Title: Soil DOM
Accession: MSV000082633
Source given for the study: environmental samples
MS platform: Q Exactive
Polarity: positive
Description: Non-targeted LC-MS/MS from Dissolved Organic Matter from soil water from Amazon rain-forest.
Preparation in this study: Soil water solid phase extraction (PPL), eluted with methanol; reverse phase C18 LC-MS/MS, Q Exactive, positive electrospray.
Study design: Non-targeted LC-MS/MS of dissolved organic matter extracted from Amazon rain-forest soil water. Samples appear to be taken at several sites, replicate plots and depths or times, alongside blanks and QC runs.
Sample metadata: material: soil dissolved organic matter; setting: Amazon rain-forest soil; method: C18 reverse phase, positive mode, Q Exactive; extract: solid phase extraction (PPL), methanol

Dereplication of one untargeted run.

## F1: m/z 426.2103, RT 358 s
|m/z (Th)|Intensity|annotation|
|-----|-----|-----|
|109.064|18.7|C7H9O+|
|229.122|19.1|C15H17O2+|
|257.116|18.0||
|285.146|20.2||
|299.126|19.9|C18H19O4+|
|313.141|21.7|C19H21O4+|
|327.157|25.8|C20H23O4+ (CH9NO4 lost)|
|331.153|29.7|C19H23O5+ (C2H9NO3 lost)|
|345.132|21.5|C19H21O6+ (C2H11NO2 lost)|
|345.168|42.1|C20H25O5+ (CH7NO3 lost)|
|349.163|17.9|C19H25O6+ (C2H7NO2 lost)|
|355.149|21.7||
|363.139|27.5||
|363.180|27.5||
|373.124|19.2||
|373.163|41.3|C21H25O6+ (2 H2O + NH3 lost)|
|373.202|20.3||
|377.157|18.3|C20H25O7+ (CH7NO lost)|
|391.135|42.1||
|391.173|100.0|C21H27O7+ (H2O + NH3 lost)|
|409.146|38.7||
|409.193|32.1||
Assignment: Likely formula C21H28O8 ([M+NH4]+, ion C21H32NO8+). Confidence 0.94.

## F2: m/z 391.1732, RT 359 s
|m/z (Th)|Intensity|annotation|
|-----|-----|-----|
|107.085|11.4|C8H11+|
|109.064|13.0|C7H9O+|
|123.080|12.8|C8H11O+|
|135.080|15.2|C9H11O+|
|149.023|55.9|C8H5O3+|
|183.116|10.5|C14H15+|
|189.090|12.6|C12H13O2+|
|253.121|11.2|C17H17O2+|
|257.116|10.7|C16H17O3+|
|267.136|17.5|C18H19O2+|
|281.152|11.2|C19H21O2+|
|285.147|12.5|C18H21O3+|
|295.132|11.3|C19H19O3+ (C2H8O4 lost)|
|299.162|15.2|C19H23O3+ (C2H4O4 lost)|
|313.142|21.4|C19H21O4+ (C2H6O3 lost)|
|327.157|28.3|C20H23O4+ (CH2O2 + H2O lost)|
|345.168|20.0|C20H25O5+ (CH2O2 lost)|
|355.151|14.1||
|355.190|19.4||
|373.162|34.6|C21H25O6+ (H2O lost)|
|373.201|15.3||
|391.173|100.0|C21H27O7+ precursor|
Assignment: The ion is C21H27O7+. Confidence 1.00. May be an in-source fragment of F1.

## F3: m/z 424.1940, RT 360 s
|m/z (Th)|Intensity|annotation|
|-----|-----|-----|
|107.085|17.2|C8H11+|
|135.080|18.0|C9H11O+|
|173.096|17.1|C12H13O+|
|241.121|17.9|C16H17O2+|
|255.137|23.2|C17H19O2+|
|269.116|17.7||
|283.131|28.6|C18H19O3+|
|297.147|17.2|C19H21O3+|
|301.142|20.8|C18H21O4+|
|311.126|18.8|C19H19O4+|
|315.158|30.6|C19H23O4+|
|325.142|25.9|C20H21O4+ (CH9NO4 lost)|
|329.137|23.4|C19H21O5+ (C2H9NO3 lost)|
|343.152|44.3|C20H23O5+ (CH7NO3 lost)|
|343.190|33.1||
|347.148|20.2|C19H23O6+ (C2H7NO2 lost)|
|361.163|53.4|C20H25O6+ (CH5NO2 lost)|
|371.145|31.8||
|371.185|34.6||
|389.157|100.0|C21H25O7+ (H2O + NH3 lost)|
|389.196|46.1||
|407.166|66.8||
Assignment: Likely formula C21H26O8 ([M+NH4]+, ion C21H30NO8+). Confidence 0.93.

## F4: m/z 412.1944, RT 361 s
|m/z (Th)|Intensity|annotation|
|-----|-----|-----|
|89.059|19.7|C4H9O2+|
|103.039|80.3|C4H7O3+|
|133.100|24.5|C10H13+|
|169.122|40.0|C10H17O2+|
|187.111|22.3|C13H15O+|
|193.122|34.0|C12H17O2+|
|211.131|28.2||
|271.132|21.9|C17H19O3+|
|275.126|19.2|C16H19O4+|
|285.147|19.0|C18H21O3+|
|303.157|25.2|C18H23O4+|
|313.141|25.8|C19H21O4+ (CH9NO4 lost)|
|317.136|32.6|C18H21O5+ (C2H9NO3 lost)|
|319.210|70.0||
|331.152|47.1|C19H23O5+ (CH7NO3 lost)|
|335.146|19.5|C18H23O6+ (C2H7NO2 lost)|
|349.163|46.5|C19H25O6+ (CH5NO2 lost)|
|359.146|46.7|C20H23O6+ (2 H2O + NH3 lost)|
|359.183|33.4||
|377.157|100.0|C20H25O7+ (H2O + NH3 lost)|
|377.196|32.8||
|395.169|46.9|C20H27O8+ (NH3 lost)|
Assignment: Likely formula C20H26O8 ([M+NH4]+, ion C20H30NO8+). Confidence 0.94.

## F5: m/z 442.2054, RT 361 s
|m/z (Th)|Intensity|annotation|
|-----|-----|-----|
|89.059|8.6|C4H9O2+|
|99.044|5.6|C5H7O2+|
|107.085|5.8|C8H11+|
|117.054|100.0|C5H9O3+|
|123.080|6.7|C8H11O+|
|161.080|11.9|C7H13O4+|
|165.090|6.9|C10H13O2+|
|283.131|5.7|C18H19O3+|
|301.141|7.3|C18H21O4+|
|315.157|5.7|C19H23O4+|
|329.137|9.0|C19H21O5+|
|343.152|6.1|C20H23O5+ (CH9NO4 lost)|
|347.146|8.0||
|361.163|11.9|C20H25O6+ (CH7NO3 lost)|
|365.160|6.2||
|375.140|9.4||
|379.177|7.8||
|389.154|13.7||
|389.195|7.6||
|407.128|6.7||
|407.168|25.3|C21H27O8+ (H2O + NH3 lost)|
|425.184|7.4||
Assignment: Likely formula C21H28O9 ([M+NH4]+, ion C21H32NO9+). Confidence 0.92.

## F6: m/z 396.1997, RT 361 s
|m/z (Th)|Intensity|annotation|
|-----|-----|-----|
|145.100|16.1|C11H13+|
|171.116|17.2|C13H15+|
|175.111|16.6|C12H15O+|
|241.121|18.0||
|269.152|22.9|C18H21O2+|
|273.146|20.6||
|287.127|16.8|C17H19O4+|
|287.162|22.6|C18H23O3+|
|297.146|31.9|C19H21O3+ (CH9NO4 lost)|
|301.142|25.5|C18H21O4+ (C2H9NO3 lost)|
|315.157|58.8|C19H23O4+ (CH7NO3 lost)|
|319.152|17.0|C18H23O5+ (C2H7NO2 lost)|
|333.131|25.9||
|333.168|56.0|C19H25O5+ (CH5NO2 lost)|
|343.152|46.7|C20H23O5+ (2 H2O + NH3 lost)|
|343.189|21.4||
|361.126|32.0||
|361.163|100.0|C20H25O6+ (H2O + NH3 lost)|
|361.200|19.8||
|379.129|38.9||
|379.176|80.7||
|396.202|18.9|C20H30NO7+ precursor|
Assignment: Likely formula C20H26O7 ([M+NH4]+, ion C20H30NO7+). Confidence 0.97.

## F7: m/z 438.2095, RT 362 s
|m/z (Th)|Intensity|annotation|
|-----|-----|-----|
|269.152|18.5|C18H21O2+|
|297.147|26.7|C19H21O3+|
|311.162|21.7|C20H23O3+|
|315.157|26.3|C19H23O4+|
|325.142|23.1|C20H21O4+|
|329.136|19.6|C19H21O5+|
|329.174|22.3|C20H25O4+|
|339.157|29.5|C21H23O4+ (CH9NO4 lost)|
|343.153|35.0|C20H23O5+ (C2H9NO3 lost)|
|357.132|17.6|C20H21O6+ (C2H11NO2 lost)|
|357.168|49.0|C21H25O5+ (CH7NO3 lost)|
|361.163|25.0|C20H25O6+ (C2H7NO2 lost)|
|367.152|18.6|C22H23O5+ (H9NO3 lost)|
|375.140|24.5||
|375.179|43.8|C21H27O6+ (CH5NO2 lost)|
|385.160|57.4||
|385.201|20.4||
|403.133|30.1||
|403.174|100.0|C22H27O7+ (H2O + NH3 lost)|
|403.213|22.0||
|421.141|23.6||
|421.189|57.9||
Assignment: Likely formula C22H28O8 ([M+NH4]+, ion C22H32NO8+). Confidence 0.94.

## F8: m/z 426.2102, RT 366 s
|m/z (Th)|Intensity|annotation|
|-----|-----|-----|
|243.136|21.0|C16H19O2+|
|271.132|24.1||
|285.147|35.2|C18H21O3+|
|299.162|21.4|C19H23O3+|
|313.141|31.0|C19H21O4+|
|317.137|26.5|C18H21O5+|
|317.173|22.9|C19H25O4+|
|327.158|30.3|C20H23O4+ (CH9NO4 lost)|
|331.152|38.3|C19H23O5+ (C2H9NO3 lost)|
|345.131|27.6|C19H21O6+ (C2H11NO2 lost)|
|345.169|47.3|C20H25O5+ (CH7NO3 lost)|
|349.164|25.7|C19H25O6+ (C2H7NO2 lost)|
|355.152|26.9|C21H23O5+ (H9NO3 lost)|
|359.148|22.2|C20H23O6+ (CH9NO2 lost)|
|363.143|25.6|C19H23O7+ (C2H9NO lost)|
|363.180|35.9|C20H27O6+ (CH5NO2 lost)|
|373.163|52.5|C21H25O6+ (2 H2O + NH3 lost)|
|377.160|24.2||
|391.134|45.0||
|391.174|100.0|C21H27O7+ (H2O + NH3 lost)|
|409.146|37.8||
|409.191|41.8||
Assignment: Likely formula C21H28O8 ([M+NH4]+, ion C21H32NO8+). Confidence 0.95.

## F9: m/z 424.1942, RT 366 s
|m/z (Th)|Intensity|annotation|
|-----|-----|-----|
|107.085|19.5|C8H11+|
|227.106|23.3|C15H15O2+|
|241.121|22.6|C16H17O2+|
|283.131|26.1|C18H19O3+|
|297.147|24.8|C19H21O3+|
|301.142|33.7|C18H21O4+|
|315.157|22.4|C19H23O4+|
|325.145|27.0||
|325.173|24.6||
|329.136|27.2||
|329.174|22.3|C20H25O4+ (CH5NO4 lost)|
|343.152|47.7|C20H23O5+ (CH7NO3 lost)|
|343.189|34.3||
|347.148|28.0|C19H23O6+ (C2H7NO2 lost)|
|361.163|43.8|C20H25O6+ (CH5NO2 lost)|
|371.145|45.6||
|371.187|45.7||
|389.157|100.0|C21H25O7+ (H2O + NH3 lost)|
|389.196|69.8||
|407.164|73.8||
|407.207|27.3||
|424.199|22.8|C21H30NO8+ precursor|
Assignment: Likely formula C21H26O8 ([M+NH4]+, ion C21H30NO8+). Confidence 0.92.

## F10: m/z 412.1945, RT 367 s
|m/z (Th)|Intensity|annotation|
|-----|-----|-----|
|103.039|32.7|C4H7O3+|
|257.115|17.0||
|257.153|20.2|C17H21O2+|
|271.131|23.3|C17H19O3+|
|275.126|16.6|C16H19O4+|
|285.147|19.0|C18H21O3+|
|289.142|22.8|C17H21O4+|
|299.126|19.2|C18H19O4+|
|303.121|16.0|C17H19O5+|
|303.157|23.0||
|313.142|29.9|C19H21O4+ (CH9NO4 lost)|
|313.178|16.3||
|317.137|26.2|C18H21O5+ (C2H9NO3 lost)|
|331.152|55.8|C19H23O5+ (CH7NO3 lost)|
|349.163|65.5|C19H25O6+ (CH5NO2 lost)|
|359.146|54.7||
|359.183|33.5||
|363.139|22.0||
|377.158|100.0|C20H25O7+ (H2O + NH3 lost)|
|377.196|30.0||
|395.168|60.7|C20H27O8+ (NH3 lost)|
|412.192|23.7|C20H30NO8+ precursor|
Assignment: Likely formula C20H26O8 ([M+NH4]+, ion C20H30NO8+). Confidence 0.96.

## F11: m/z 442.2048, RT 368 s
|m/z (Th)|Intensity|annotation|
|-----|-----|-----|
|103.038|26.9|C4H7O3+|
|117.054|22.6|C5H9O3+|
|119.085|22.5|C9H11+|
|123.080|24.1|C8H11O+|
|165.091|22.5|C10H13O2+|
|203.106|25.3|C13H15O2+|
|287.126|25.6||
|301.141|37.9|C18H21O4+|
|315.157|31.7|C19H23O4+|
|319.153|25.8|C18H23O5+|
|329.136|39.3|C19H21O5+|
|343.152|33.0|C20H23O5+ (CH9NO4 lost)|
|343.190|24.1||
|347.148|44.1|C19H23O6+ (C2H9NO3 lost)|
|361.163|56.7|C20H25O6+ (CH7NO3 lost)|
|375.142|29.2|C20H23O7+ (CH9NO2 lost)|
|379.173|24.6|C20H27O7+ (CH5NO2 lost)|
|389.154|64.2||
|389.196|29.5||
|393.150|30.4||
|407.167|100.0|C21H27O8+ (H2O + NH3 lost)|
|425.184|39.8||
Assignment: Likely formula C21H28O9 ([M+NH4]+, ion C21H32NO9+). Confidence 0.94.

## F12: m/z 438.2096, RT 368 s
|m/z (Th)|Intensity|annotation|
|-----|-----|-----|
|107.085|20.1|C8H11+|
|283.131|21.8||
|297.110|20.5||
|297.147|20.6|C19H21O3+|
|311.162|20.8|C20H23O3+|
|315.157|22.7|C19H23O4+|
|329.136|21.9|C19H21O5+|
|329.174|23.2|C20H25O4+|
|339.158|28.1|C21H23O4+ (CH9NO4 lost)|
|343.153|30.8|C20H23O5+ (C2H9NO3 lost)|
|357.130|21.7||
|357.168|50.6|C21H25O5+ (CH7NO3 lost)|
|357.206|19.5||
|361.164|26.8|C20H25O6+ (C2H7NO2 lost)|
|375.142|22.1|C20H23O7+ (C2H9NO lost)|
|375.182|34.7||
|385.160|44.8||
|385.201|21.9||
|403.133|24.9||
|403.174|100.0|C22H27O7+ (H2O + NH3 lost)|
|403.213|20.8||
|421.188|59.6||
Assignment: Likely formula C22H28O8 ([M+NH4]+, ion C22H32NO8+). Confidence 0.91.

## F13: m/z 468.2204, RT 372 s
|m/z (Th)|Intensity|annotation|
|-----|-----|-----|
|109.064|24.9|C7H9O+|
|121.101|26.0|C9H13+|
|135.080|27.0|C9H11O+|
|151.075|30.8|C9H11O2+|
|173.095|27.3|C12H13O+|
|215.106|23.0|C14H15O2+|
|299.162|37.6|C19H23O3+|
|327.157|31.3|C20H23O4+|
|341.210|42.2|C22H29O3+|
|355.153|29.9|C21H23O5+|
|369.167|25.9||
|369.205|23.6||
|373.163|39.1|C21H25O6+ (C2H9NO3 lost)|
|387.179|50.4|C22H27O6+ (CH7NO3 lost)|
|391.174|26.7|C21H27O7+ (C2H7NO2 lost)|
|397.162|26.9|C23H25O6+ (H9NO3 lost)|
|397.199|23.4||
|405.194|34.0||
|415.167|56.2||
|415.211|40.6||
|433.184|100.0|C23H29O8+ (H2O + NH3 lost)|
|451.198|30.3||
Assignment: Likely formula C23H30O9 ([M+NH4]+, ion C23H34NO9+). Confidence 0.94.

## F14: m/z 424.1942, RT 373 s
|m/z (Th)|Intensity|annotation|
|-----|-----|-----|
|107.085|19.4|C8H11+|
|123.080|20.9|C8H11O+|
|241.122|22.0|C16H17O2+|
|297.146|23.5|C19H21O3+|
|301.141|33.2|C18H21O4+|
|311.126|19.4|C19H19O4+|
|315.157|25.2|C19H23O4+|
|325.141|22.3||
|325.178|35.5||
|329.137|35.3|C19H21O5+ (C2H9NO3 lost)|
|343.153|53.3|C20H23O5+ (CH7NO3 lost)|
|343.190|31.7||
|347.147|24.2|C19H23O6+ (C2H7NO2 lost)|
|361.162|65.1|C20H25O6+ (CH5NO2 lost)|
|371.144|44.7||
|371.186|61.7||
|375.142|19.8|C20H23O7+ (CH7NO lost)|
|389.157|100.0|C21H25O7+ (H2O + NH3 lost)|
|389.196|64.8||
|407.166|98.8||
|407.207|26.9||
|424.197|21.0|C21H30NO8+ precursor|
Assignment: Likely formula C21H26O8 ([M+NH4]+, ion C21H30NO8+). Confidence 0.92.

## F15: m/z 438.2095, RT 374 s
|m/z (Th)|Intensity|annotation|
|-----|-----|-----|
|109.064|20.4|C7H9O+|
|119.085|19.2|C9H11+|
|187.111|19.6|C13H15O+|
|255.137|22.3|C17H19O2+|
|283.131|21.8||
|297.147|26.4|C19H21O3+|
|311.163|25.3|C20H23O3+|
|329.173|28.1|C20H25O4+|
|339.158|25.6|C21H23O4+ (CH9NO4 lost)|
|343.153|35.9|C20H23O5+ (C2H9NO3 lost)|
|357.168|46.7|C21H25O5+ (CH7NO3 lost)|
|361.163|19.1|C20H25O6+ (C2H7NO2 lost)|
|375.140|22.2||
|375.182|40.4||
|385.162|47.2|C22H25O6+ (2 H2O + NH3 lost)|
|385.207|26.3|C19H31NO7+•|
|403.133|21.8||
|403.173|100.0|C22H27O7+ (H2O + NH3 lost)|
|403.213|27.1||
|421.141|19.8||
|421.188|64.3||
|438.212|21.6|C22H32NO8+ precursor|
Assignment: The ion is C22H32NO8+. Confidence 1.00.

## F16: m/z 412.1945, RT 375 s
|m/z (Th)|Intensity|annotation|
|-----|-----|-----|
|103.039|18.4|C4H7O3+|
|117.054|100.0|C5H9O3+|
|155.106|30.3|C9H15O2+|
|161.080|13.1|C7H13O4+|
|271.132|16.7|C17H19O3+|
|285.147|17.6|C18H21O3+|
|289.142|19.8|C17H21O4+|
|299.125|12.5||
|303.158|18.7|C18H23O4+|
|313.141|15.3|C19H21O4+ (CH9NO4 lost)|
|313.178|16.3||
|317.137|16.4|C18H21O5+ (C2H9NO3 lost)|
|331.152|33.2|C19H23O5+ (CH7NO3 lost)|
|331.189|16.7||
|335.146|14.0|C18H23O6+ (C2H7NO2 lost)|
|349.163|34.4|C19H25O6+ (CH5NO2 lost)|
|359.148|30.5|C20H23O6+ (2 H2O + NH3 lost)|
|359.182|23.1||
|363.144|13.9|C19H23O7+ (CH7NO lost)|
|377.157|67.0|C20H25O7+ (H2O + NH3 lost)|
|377.196|23.5||
|395.168|48.1|C20H27O8+ (NH3 lost)|
Assignment: Likely formula C20H26O8 ([M+NH4]+, ion C20H30NO8+). Confidence 0.96.

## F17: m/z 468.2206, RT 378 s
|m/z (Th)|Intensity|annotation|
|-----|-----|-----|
|107.085|20.6|C8H11+|
|111.080|21.8|C7H11O+|
|123.080|23.5|C8H11O+|
|161.096|21.9|C11H13O+|
|163.075|22.9|C10H11O2+|
|173.096|24.5|C12H13O+|
|177.091|24.6|C11H13O2+|
|179.106|20.9|C11H15O2+|
|269.152|22.1|C18H21O2+|
|285.147|21.8|C18H21O3+|
|327.158|40.9|C20H23O4+|
|341.174|27.8|C21H25O4+|
|355.153|23.2|C21H23O5+|
|369.167|32.2|C22H25O5+ (CH9NO4 lost)|
|373.163|39.1|C21H25O6+ (C2H9NO3 lost)|
|387.179|70.5|C22H27O6+ (CH7NO3 lost)|
|401.158|23.1|C22H25O7+ (CH9NO2 lost)|
|405.190|24.4|C22H29O7+ (CH5NO2 lost)|
|415.169|52.8||
|415.213|31.4||
|433.184|100.0|C23H29O8+ (H2O + NH3 lost)|
|451.200|37.6||
Assignment: Likely formula C23H30O9 ([M+NH4]+, ion C23H34NO9+). Confidence 0.93.

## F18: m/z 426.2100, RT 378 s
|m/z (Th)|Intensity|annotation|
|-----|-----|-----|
|109.064|21.2|C7H9O+|
|135.080|20.6|C9H11O+|
|271.131|19.4||
|285.146|20.4|C18H21O3+|
|303.157|20.7||
|313.141|21.0|C19H21O4+|
|327.157|26.1|C20H23O4+ (CH9NO4 lost)|
|331.152|40.4|C19H23O5+ (C2H9NO3 lost)|
|345.132|21.1|C19H21O6+ (C2H11NO2 lost)|
|345.168|42.3|C20H25O5+ (CH7NO3 lost)|
|349.164|18.6|C19H25O6+ (C2H7NO2 lost)|
|355.152|20.8|C21H23O5+ (H9NO3 lost)|
|359.148|22.7|C20H23O6+ (CH9NO2 lost)|
|363.141|25.5|C19H23O7+ (C2H9NO lost)|
|363.180|33.7|C20H27O6+ (CH5NO2 lost)|
|373.163|49.3|C21H25O6+ (2 H2O + NH3 lost)|
|377.158|21.0|C20H25O7+ (CH7NO lost)|
|391.135|25.3||
|391.175|100.0|C21H27O7+ (H2O + NH3 lost)|
|409.145|22.7||
|409.191|37.8||
|426.207|21.5|C21H32NO8+ precursor|
Assignment: Likely formula C21H28O8 ([M+NH4]+, ion C21H32NO8+). Confidence 0.95.

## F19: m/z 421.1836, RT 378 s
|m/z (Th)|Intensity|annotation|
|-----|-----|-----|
|109.064|31.5|C7H9O+|
|119.085|24.9|C9H11+|
|123.080|29.2|C8H11O+|
|125.059|20.3|C7H9O2+|
|135.080|33.7|C9H11O+|
|139.075|21.4|C8H11O2+|
|145.101|20.8|C11H13+|
|147.080|22.4|C10H11O+|
|161.096|30.0|C11H13O+|
|173.096|26.5|C12H13O+|
|175.111|20.9|C12H15O+|
|177.090|18.4|C11H13O2+|
|187.111|23.9|C13H15O+|
|189.090|22.7|C12H13O2+|
|201.090|18.7|C13H13O2+|
|311.162|21.1|C20H23O3+|
|357.168|24.4|C21H25O5+ (CH2O2 + H2O lost)|
|375.177|18.7||
|385.163|21.5|C22H25O6+ (2 H2O lost)|
|403.173|41.7|C22H27O7+ (H2O lost)|
|403.213|25.0||
|421.183|100.0|C22H29O8+ precursor|
Assignment: The ion is C22H29O8+. Confidence 0.99.

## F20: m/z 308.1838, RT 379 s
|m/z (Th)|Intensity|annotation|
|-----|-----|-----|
|101.059|51.4|C5H9O2+|
|109.101|10.6|C8H13+|
|123.031|3.7||
|123.116|3.3||
|136.039|3.3||
|137.132|8.7|C10H17+|
|142.050|3.3||
|154.049|61.8|C7H8NO3+|
|168.065|24.8|C8H10NO3+|
|182.080|16.3|C9H12NO3+|
|194.081|2.4||
|203.094|2.9||
|208.096|2.3||
|216.101|7.9||
|217.109|2.5||
|230.116|16.4|C14H16NO2+ (C3H10O2 lost)|
|234.111|5.5|C13H16NO3+ (C4H10O lost)|
|244.132|11.1|C15H18NO2+ (C2H8O2 lost)|
|248.127|2.5||
|259.156|8.4||
|290.173|100.0|C17H24NO3+ (H2O lost)|
|308.184|97.5|C17H26NO4+ precursor|
Assignment: Likely formula C17H25NO4 ([M+H]+, ion C17H26NO4+). Confidence 0.99.

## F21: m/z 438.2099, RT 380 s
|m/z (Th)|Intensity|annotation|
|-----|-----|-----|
|95.085|21.1|C7H11+|
|121.101|23.2|C9H13+|
|159.117|19.7|C12H15+|
|297.146|25.3|C19H21O3+|
|311.161|20.3||
|315.156|24.1||
|339.158|25.5|C21H23O4+ (CH9NO4 lost)|
|342.205|22.7|C21H28NO3+ (CH4O5 lost)|
|343.152|27.8|C20H23O5+ (C2H9NO3 lost)|
|357.168|45.8|C21H25O5+ (CH7NO3 lost)|
|357.205|19.6||
|367.152|21.8|C22H23O5+ (H9NO3 lost)|
|371.148|21.4|C21H23O6+ (CH9NO2 lost)|
|375.179|46.3|C21H27O6+ (CH5NO2 lost)|
|385.161|49.6||
|385.201|21.3||
|389.157|20.3|C21H25O7+ (CH7NO lost)|
|402.225|22.9||
|403.133|30.5||
|403.173|100.0|C22H27O7+ (H2O + NH3 lost)|
|403.212|22.3||
|421.186|74.0||
Assignment: The ion is C22H32NO8+. Confidence 1.00.

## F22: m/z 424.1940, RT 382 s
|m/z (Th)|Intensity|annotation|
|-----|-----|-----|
|95.085|28.1|C7H11+|
|117.054|59.6|C5H9O3+|
|123.080|24.6|C8H11O+|
|283.131|22.3|C18H19O3+|
|297.148|23.9|C19H21O3+|
|311.125|21.3||
|315.157|30.1|C19H23O4+|
|325.178|36.0||
|329.137|31.2|C19H21O5+ (C2H9NO3 lost)|
|329.172|24.1|C20H25O4+ (CH5NO4 lost)|
|343.153|52.6|C20H23O5+ (CH7NO3 lost)|
|343.190|34.8||
|347.148|29.4|C19H23O6+ (C2H7NO2 lost)|
|361.163|56.5|C20H25O6+ (CH5NO2 lost)|
|361.201|21.3||
|371.144|43.6||
|371.187|53.4||
|375.141|24.0|C20H23O7+ (CH7NO lost)|
|389.157|100.0|C21H25O7+ (H2O + NH3 lost)|
|389.196|61.7||
|407.163|75.7||
|407.207|29.8||
Assignment: Likely formula C21H26O8 ([M+NH4]+, ion C21H30NO8+). Confidence 0.91.

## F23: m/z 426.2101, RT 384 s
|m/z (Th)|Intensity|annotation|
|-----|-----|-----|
|161.095|21.2|C11H13O+|
|285.147|31.3|C18H21O3+|
|299.163|29.0|C19H23O3+|
|303.120|21.6||
|303.158|33.1|C18H23O4+|
|313.142|26.9|C19H21O4+|
|327.157|35.4|C20H23O4+ (CH9NO4 lost)|
|331.152|44.6|C19H23O5+ (C2H9NO3 lost)|
|345.130|24.2||
|345.168|60.7|C20H25O5+ (CH7NO3 lost)|
|345.206|22.4||
|349.164|22.6|C19H25O6+ (C2H7NO2 lost)|
|359.147|24.6|C20H23O6+ (CH9NO2 lost)|
|363.142|25.0|C19H23O7+ (C2H9NO lost)|
|363.181|37.0||
|373.161|55.2||
|373.208|27.2|C18H31NO7+•|
|377.160|37.1||
|391.134|29.1||
|391.174|100.0|C21H27O7+ (H2O + NH3 lost)|
|409.144|33.7||
|409.190|46.7||
Assignment: The ion is C21H32NO8+. Confidence 0.99.

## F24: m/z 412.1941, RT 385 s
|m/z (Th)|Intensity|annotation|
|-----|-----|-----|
|117.054|100.0|C5H9O3+|
|155.106|8.1|C9H15O2+|
|161.080|12.2|C7H13O4+|
|229.121|6.8|C15H17O2+|
|243.137|7.8|C16H19O2+|
|271.131|9.8|C17H19O3+|
|285.147|8.4|C18H21O3+|
|289.142|9.2|C17H21O4+|
|299.126|9.2|C18H19O4+|
|303.157|10.0||
|313.141|7.4|C19H21O4+ (CH9NO4 lost)|
|317.137|11.6|C18H21O5+ (C2H9NO3 lost)|
|331.152|18.0|C19H23O5+ (CH7NO3 lost)|
|331.189|8.6||
|349.163|16.4|C19H25O6+ (CH5NO2 lost)|
|359.146|12.4||
|359.186|11.6||
|363.143|8.8|C19H23O7+ (CH7NO lost)|
|377.157|32.3|C20H25O7+ (H2O + NH3 lost)|
|377.196|16.5||
|395.170|17.7|C20H27O8+ (NH3 lost)|
|412.188|7.1||
Assignment: Likely formula C20H26O8 ([M+NH4]+, ion C20H30NO8+). Confidence 0.96.

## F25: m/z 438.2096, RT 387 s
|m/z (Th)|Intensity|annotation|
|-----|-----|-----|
|123.080|19.3|C8H11O+|
|145.101|18.0|C11H13+|
|255.137|19.4|C17H19O2+|
|297.146|25.4|C19H21O3+|
|311.162|20.7|C20H23O3+|
|315.158|24.7|C19H23O4+|
|325.142|23.4|C20H21O4+|
|329.173|18.9|C20H25O4+|
|339.157|24.4|C21H23O4+ (CH9NO4 lost)|
|343.152|26.5|C20H23O5+ (C2H9NO3 lost)|
|357.168|49.0|C21H25O5+ (CH7NO3 lost)|
|357.205|22.6||
|361.163|23.9|C20H25O6+ (C2H7NO2 lost)|
|371.147|18.2|C21H23O6+ (CH9NO2 lost)|
|375.140|21.4||
|375.179|35.2|C21H27O6+ (CH5NO2 lost)|
|385.160|51.0||
|385.206|33.6||
|403.134|24.6||
|403.174|100.0|C22H27O7+ (H2O + NH3 lost)|
|403.213|20.3||
|421.184|48.3|C22H29O8+ (NH3 lost)|
Assignment: Likely formula C22H28O8 ([M+NH4]+, ion C22H32NO8+). Confidence 0.94.
